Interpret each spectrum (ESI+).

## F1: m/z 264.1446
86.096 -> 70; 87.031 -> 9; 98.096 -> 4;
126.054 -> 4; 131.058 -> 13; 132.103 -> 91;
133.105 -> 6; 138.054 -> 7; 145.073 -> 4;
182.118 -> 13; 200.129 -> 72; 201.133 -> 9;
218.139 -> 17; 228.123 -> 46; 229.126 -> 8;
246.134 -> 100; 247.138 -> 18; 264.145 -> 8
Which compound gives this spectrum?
C11H22NO6+; most likely C11H21NO6 as [M+H]+. No structure assigned. Likely class: Carboxylic acids and derivatives. Confidence 0.95. Retention time: 31 s.
Candidates for C11H21NO6 [M+H]+, with the chance of each: CC(C)CC(NCC(=O)C(O)C(O)CO)C(=O)O 8%; CC(C)CC(NC1OC(CO)C(O)C1O)C(=O)O (in silico) 3%; CC(C)CC(NC(=O)CC(O)C(O)CO)C(=O)O (in silico) 3%; something else 86%
Annotated peaks: 264.145 C11H22NO6+ (precursor); 246.134 C11H20NO5+; 228.123 C11H18NO4+; 218.139 C10H20NO4+; 200.129 C10H18NO3+; 182.118 C10H16NO2+; 138.054 C7H8NO2+; 132.103 C6H14NO2+; 126.054 C6H8NO2+; 98.096 C6H12N+; 86.096 C5H12N+

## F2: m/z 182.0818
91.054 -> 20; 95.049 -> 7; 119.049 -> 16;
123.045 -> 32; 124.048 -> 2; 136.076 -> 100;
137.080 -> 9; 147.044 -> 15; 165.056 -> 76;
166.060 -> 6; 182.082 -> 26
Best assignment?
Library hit: Tyrosine; C9H11NO3; [M+H]+; NC(Cc1ccc(O)cc1)C(=O)O. Compound class: Organic acids and derivatives / Carboxylic acids and derivatives. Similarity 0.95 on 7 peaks. Retention time: 32 s.
Annotated peaks: 182.082 C9H12NO3+ (precursor); 165.056 C9H9O3+; 147.044 C9H7O2+; 136.076 C8H10NO+; 123.045 C7H7O2+; 119.049 C8H7O+; 95.049 C6H7O+; 91.054 C7H7+

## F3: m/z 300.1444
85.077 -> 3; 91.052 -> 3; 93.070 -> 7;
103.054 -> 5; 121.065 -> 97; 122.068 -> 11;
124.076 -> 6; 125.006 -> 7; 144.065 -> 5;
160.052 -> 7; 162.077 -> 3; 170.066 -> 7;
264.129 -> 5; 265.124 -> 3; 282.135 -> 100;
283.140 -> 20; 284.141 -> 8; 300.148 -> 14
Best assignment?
C14H22NO6+; most likely C14H21NO6 as [M+H]+. No structure assigned. Confidence 0.97. Retention time: 37 s.
Candidates for C14H21NO6 [M+H]+, with the chance of each: Oc1ccc(CCNCC2(O)OCC(O)C(O)C2O)cc1 (in silico) 6%; OCC1OC(O)(CNCCc2ccc(O)cc2)C(O)C1O (in silico) 5%; something else 89%
Annotated peaks: 282.135 C14H20NO5+; 170.066 C4H12NO6+; 144.065 C6H10NO3+; 124.076 C7H10NO+; 121.065 C8H9O+; 103.054 C8H7+; 93.070 C7H9+

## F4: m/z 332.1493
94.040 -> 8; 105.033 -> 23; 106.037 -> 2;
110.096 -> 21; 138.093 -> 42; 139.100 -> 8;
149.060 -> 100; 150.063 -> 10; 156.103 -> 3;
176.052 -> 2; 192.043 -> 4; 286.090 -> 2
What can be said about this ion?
C18H22NO5+; most likely C18H21NO5 as [M+H]+. No structure assigned. Confidence 0.91. Retention time: 38 s.
Candidates for C18H21NO5 [M+H]+, with the chance of each: COC(=O)C(C(=O)OC1CC2C3OC3C(C1)N2C)c1ccccc1 (in silico) 11%; something else 89%
Annotated peaks: 149.060 C9H9O2+; 138.093 C8H12NO+; 110.096 C7H12N+; 105.033 C7H5O+

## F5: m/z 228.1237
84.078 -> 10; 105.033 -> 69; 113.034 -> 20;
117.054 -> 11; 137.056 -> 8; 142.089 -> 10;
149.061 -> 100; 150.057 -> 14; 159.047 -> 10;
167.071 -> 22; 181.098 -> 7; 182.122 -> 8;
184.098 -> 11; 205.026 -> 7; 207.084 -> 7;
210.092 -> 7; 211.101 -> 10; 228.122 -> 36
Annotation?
Composition C11H18NO4+; not identified further. Confidence 0.97. Retention time: 45 s.
Annotated peaks: 228.122 C11H18NO4+ (precursor); 167.071 C9H11O3+; 149.061 C9H9O2+; 117.054 C5H9O3+; 105.033 C7H5O+

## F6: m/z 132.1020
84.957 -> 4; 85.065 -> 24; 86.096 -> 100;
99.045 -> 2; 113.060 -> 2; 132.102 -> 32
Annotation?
C6H14NO2+; most likely C6H13NO2 as [M+H]+. No structure assigned. Likely class: Carboxylic acids and derivatives. Confidence 0.95. Retention time: 47 s.
Candidates for C6H13NO2 [M+H]+, with the chance of each: Leucine, CC(C)CC(N)C(=O)O 29%; Isoleucine, CCC(C)C(N)C(=O)O 7%; something else 64%
Annotated peaks: 132.102 C6H14NO2+ (precursor); 86.096 C5H12N+; 85.065 C5H9O+

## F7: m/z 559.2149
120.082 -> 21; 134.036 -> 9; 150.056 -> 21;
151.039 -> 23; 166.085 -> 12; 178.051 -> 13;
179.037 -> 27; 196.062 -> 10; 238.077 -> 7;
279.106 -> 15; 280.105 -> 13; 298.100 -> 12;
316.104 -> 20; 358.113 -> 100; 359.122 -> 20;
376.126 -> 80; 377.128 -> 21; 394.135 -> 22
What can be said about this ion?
Unknown. Retention time: 68 s.

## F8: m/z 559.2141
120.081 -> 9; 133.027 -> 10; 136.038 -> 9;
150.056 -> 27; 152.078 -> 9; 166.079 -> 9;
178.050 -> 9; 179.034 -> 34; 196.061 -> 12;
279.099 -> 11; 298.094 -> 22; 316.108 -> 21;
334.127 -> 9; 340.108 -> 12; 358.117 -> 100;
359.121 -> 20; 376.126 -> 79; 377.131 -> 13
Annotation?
No confident match or formula. Retention time: 70 s.

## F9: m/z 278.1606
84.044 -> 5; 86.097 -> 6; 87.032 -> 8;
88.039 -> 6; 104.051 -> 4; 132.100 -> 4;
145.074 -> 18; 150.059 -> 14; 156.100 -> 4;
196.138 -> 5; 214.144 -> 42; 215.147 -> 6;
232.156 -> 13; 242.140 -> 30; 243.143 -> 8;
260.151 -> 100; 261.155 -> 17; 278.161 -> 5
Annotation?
C12H24NO6+; most likely C12H23NO6 as [M+H]+. No structure assigned. Confidence 0.97. Retention time: 78 s.
Annotated peaks: 278.161 C12H24NO6+ (precursor); 260.151 C12H22NO5+; 242.140 C12H20NO4+; 232.156 C11H22NO4+; 214.144 C11H20NO3+; 88.039 C3H6NO2+; 86.097 C5H12N+; 84.044 C4H6NO+

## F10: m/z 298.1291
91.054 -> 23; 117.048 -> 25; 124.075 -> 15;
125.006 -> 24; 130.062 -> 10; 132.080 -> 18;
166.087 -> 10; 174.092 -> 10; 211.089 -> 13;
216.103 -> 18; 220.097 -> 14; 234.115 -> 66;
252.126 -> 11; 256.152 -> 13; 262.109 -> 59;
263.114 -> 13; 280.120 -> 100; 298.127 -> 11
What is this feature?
C14H20NO6+; most likely C14H19NO6 as [M+H]+. No structure assigned. Likely class: Carboxylic acids and derivatives. Confidence 0.93. Retention time: 80 s.
Candidates for C14H19NO6 [M+H]+, with the chance of each: O=C(O)C(Cc1ccccc1)NCC1(O)OCC(O)C1O 22%; O=C(O)C(Cc1ccccc1)NCC(=O)C(O)C(O)CO 10%; something else 68%
Annotated peaks: 298.127 C14H20NO6+ (precursor); 280.120 C14H18NO5+; 262.109 C14H16NO4+; 220.097 C12H14NO3+; 216.103 C13H14NO2+; 174.092 C11H12NO+; 166.087 C9H12NO2+; 124.075 C7H10NO+; 91.054 C7H7+

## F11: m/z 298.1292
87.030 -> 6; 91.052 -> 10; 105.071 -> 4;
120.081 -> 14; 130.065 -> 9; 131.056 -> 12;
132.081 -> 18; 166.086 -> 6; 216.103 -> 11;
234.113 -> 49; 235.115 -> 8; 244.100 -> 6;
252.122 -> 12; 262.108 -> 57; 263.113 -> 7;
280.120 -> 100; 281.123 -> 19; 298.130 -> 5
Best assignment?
C14H20NO6+; most likely C14H19NO6 as [M+H]+. No structure assigned. Likely class: Carboxylic acids and derivatives. Confidence 0.96. Retention time: 101 s.
Candidates for C14H19NO6 [M+H]+, with the chance of each: O=C(O)C(Cc1ccccc1)NCC1(O)OCC(O)C1O 24%; O=C(O)C(Cc1ccccc1)NCC(=O)C(O)C(O)CO 19%; something else 57%
Annotated peaks: 298.130 C14H20NO6+ (precursor); 280.120 C14H18NO5+; 262.108 C14H16NO4+; 234.113 C13H16NO3+; 216.103 C13H14NO2+; 166.086 C9H12NO2+; 132.081 C9H10N+; 130.065 C9H8N+; 120.081 C8H10N+; 105.071 C8H9+

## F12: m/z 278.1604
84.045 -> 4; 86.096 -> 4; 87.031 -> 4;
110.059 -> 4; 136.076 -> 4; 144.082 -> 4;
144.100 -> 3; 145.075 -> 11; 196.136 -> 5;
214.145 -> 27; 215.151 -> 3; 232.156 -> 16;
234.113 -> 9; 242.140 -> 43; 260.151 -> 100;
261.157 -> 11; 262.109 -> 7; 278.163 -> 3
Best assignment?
C12H24NO6+; most likely C12H23NO6 as [M+H]+. No structure assigned. Confidence 0.96. Retention time: 111 s.
Annotated peaks: 278.163 C12H24NO6+ (precursor); 260.151 C12H22NO5+; 242.140 C12H20NO4+; 214.145 C11H20NO3+; 136.076 C8H10NO+; 86.096 C5H12N+

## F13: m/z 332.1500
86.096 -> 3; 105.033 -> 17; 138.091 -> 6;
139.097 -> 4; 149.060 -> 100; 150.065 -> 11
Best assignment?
[M+NH4]+ of C18H18O5: Diethylene glycol dibenzoate, O=C(OCCOCCOC(=O)c1ccccc1)c1ccccc1. Likely class: Benzene and substituted derivatives. Confidence 0.97. Retention time: 129 s.
Candidates for C18H18O5 [M+NH4]+, with the chance of each: Diethylene glycol dibenzoate, O=C(OCCOCCOC(=O)c1ccccc1)c1ccccc1 97%; something else 3%
Annotated peaks: 149.060 C9H9O2+; 105.033 C7H5O+ benzoyl

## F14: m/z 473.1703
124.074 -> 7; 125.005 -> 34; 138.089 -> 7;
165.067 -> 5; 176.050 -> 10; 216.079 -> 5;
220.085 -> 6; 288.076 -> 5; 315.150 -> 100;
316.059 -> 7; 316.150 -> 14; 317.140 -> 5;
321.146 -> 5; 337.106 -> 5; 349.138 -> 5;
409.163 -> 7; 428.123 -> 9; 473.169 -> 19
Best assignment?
No confident match or formula. Retention time: 140 s.

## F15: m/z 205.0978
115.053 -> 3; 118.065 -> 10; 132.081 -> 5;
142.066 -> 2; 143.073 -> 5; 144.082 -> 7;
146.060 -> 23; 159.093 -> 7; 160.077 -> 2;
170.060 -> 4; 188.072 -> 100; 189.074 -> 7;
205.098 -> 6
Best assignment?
C11H12N2O2, seen as [M+H]+. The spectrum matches Tryptophan, NC(Cc1c[nH]c2ccccc12)C(=O)O (MSI level 2). Ambiguous: O=C(O)CNCc1c[nH]c2ccccc12 fits too. (Indoles and derivatives). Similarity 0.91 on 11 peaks. Retention time: 143 s.
Annotated peaks: 205.098 C11H13N2O2+ (precursor); 188.072 C11H10NO2+; 170.060 C11H8NO+; 160.077 C10H10NO+; 159.093 C10H11N2+; 146.060 C9H8NO+; 144.082 C10H10N+; 142.066 C10H8N+; 132.081 C9H10N+; 118.065 C8H8N+

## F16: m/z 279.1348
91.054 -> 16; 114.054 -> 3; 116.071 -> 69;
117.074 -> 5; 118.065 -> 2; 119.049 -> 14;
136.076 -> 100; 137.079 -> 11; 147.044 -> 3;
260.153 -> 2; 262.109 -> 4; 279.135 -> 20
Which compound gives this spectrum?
Level 2: tyrosyl-proline | C14H18N2O4 | [M+H]+ | c1cc(O)ccc1CC(N)C(=O)N1CCCC1C(=O)O. Belongs to Organic acids and derivatives > Carboxylic acids and derivatives. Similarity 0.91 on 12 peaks. Retention time: 152 s.
Annotated peaks: 279.135 C14H19N2O4+ (precursor); 147.044 C9H7O2+; 136.076 C8H10NO+ tyrosine immonium; 119.049 C8H7O+; 116.071 C5H10NO2+; 114.054 C5H8NO2+; 91.054 C7H7+ benzyl/tropylium

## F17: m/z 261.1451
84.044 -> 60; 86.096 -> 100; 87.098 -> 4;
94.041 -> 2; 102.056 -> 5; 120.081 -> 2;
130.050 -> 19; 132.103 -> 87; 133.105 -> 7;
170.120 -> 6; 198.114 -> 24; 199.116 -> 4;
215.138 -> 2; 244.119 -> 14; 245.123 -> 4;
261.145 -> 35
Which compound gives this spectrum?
C11H20N2O5, seen as [M+H]+. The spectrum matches gamma-Glutamylleucine, CC(C)CC(NC(=O)CCC(N)C(=O)O)C(=O)O (MSI level 2). Regioisomers cannot be ruled out by MS2. Belongs to Carboxylic acids and derivatives. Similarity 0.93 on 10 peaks. Retention time: 155 s.
Annotated peaks: 261.145 C11H21N2O5+ (precursor); 244.119 C11H18NO5+; 132.103 C6H14NO2+; 130.050 C5H8NO3+; 102.056 C4H8NO2+; 86.096 C5H12N+; 84.044 C4H6NO+

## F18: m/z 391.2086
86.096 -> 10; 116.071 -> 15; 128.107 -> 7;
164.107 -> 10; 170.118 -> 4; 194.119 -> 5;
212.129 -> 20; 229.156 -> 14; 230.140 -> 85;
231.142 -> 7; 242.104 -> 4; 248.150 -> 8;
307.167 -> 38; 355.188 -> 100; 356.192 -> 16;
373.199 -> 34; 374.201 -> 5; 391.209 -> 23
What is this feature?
C17H31N2O8+; most likely C17H30N2O8 as [M+H]+. No structure assigned. Likely class: Carboxylic acids and derivatives. Confidence 0.92. Retention time: 158 s.
Candidates for C17H30N2O8 [M+H]+, with the chance of each: CC(C)CC(NCC(=O)C(O)C(O)C(O)CO)C(=O)N1CCCC1C(=O)O (in silico) 17%; CCC(C)C(NCC(=O)C(O)C(O)C(O)CO)C(=O)N1CCCC1C(=O)O (in silico) 3%; something else 80%
Annotated peaks: 391.209 C17H31N2O8+ (precursor); 373.199 C17H29N2O7+; 355.188 C17H27N2O6+; 307.167 C16H23N2O4+; 248.150 C11H22NO5+; 230.140 C11H20NO4+; 229.156 C11H21N2O3+; 212.129 C11H18NO3+; 170.118 C9H16NO2+; 164.107 C10H14NO+; 128.107 C7H14NO+; 116.071 C5H10NO2+; 86.096 C5H12N+

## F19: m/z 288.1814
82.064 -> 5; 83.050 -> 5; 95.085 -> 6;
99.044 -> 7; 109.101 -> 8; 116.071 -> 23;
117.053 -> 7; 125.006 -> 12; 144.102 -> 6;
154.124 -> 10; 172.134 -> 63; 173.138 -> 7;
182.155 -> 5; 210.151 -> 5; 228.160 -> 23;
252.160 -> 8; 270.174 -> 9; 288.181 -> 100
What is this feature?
Composition C14H26NO5+; not identified further. Confidence 0.99. Retention time: 174 s.
Annotated peaks: 288.181 C14H26NO5+ (precursor); 252.160 C14H22NO3+; 228.160 C12H22NO3+; 182.155 C11H20NO+; 172.134 C9H18NO2+; 144.102 C7H14NO2+; 116.071 C5H10NO2+; 109.101 C8H13+; 99.044 C5H7O2+; 83.050 C5H7O+

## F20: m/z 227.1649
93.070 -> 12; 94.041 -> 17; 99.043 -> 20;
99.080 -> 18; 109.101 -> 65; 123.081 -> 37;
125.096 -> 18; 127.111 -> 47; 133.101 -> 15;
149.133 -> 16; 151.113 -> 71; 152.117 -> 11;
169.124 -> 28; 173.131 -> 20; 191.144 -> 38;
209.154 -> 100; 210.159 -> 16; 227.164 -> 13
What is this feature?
C13H23O3+; most likely C13H22O3 as [M+H]+. No structure assigned. Confidence 0.89. Retention time: 177 s.
Candidates for C13H22O3 [M+H]+, with the chance of each: 6,6-dimethyl-2,5,10-undecanetrione, CC(=O)CCCC(C)(C)C(=O)CCC(C)=O 19%; something else 81%
Annotated peaks: 227.164 C13H23O3+ (precursor); 209.154 C13H21O2+; 191.144 C13H19O+; 151.113 C10H15O+; 149.133 C11H17+; 133.101 C10H13+; 127.111 C8H15O+; 125.096 C8H13O+; 123.081 C8H11O+; 109.101 C8H13+; 99.080 C6H11O+; 94.041 C6H6O+•; 93.070 C7H9+

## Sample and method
Source: Homo sapiens
Mass spectrometer: maXis
Run details: recent antibiotic use: Never; material: stool; clinical group: rotavirus vaccine responder; extract: ethanol extraction
Dataset: CMI - UVA Fecal Metabolomics 10.11.2018
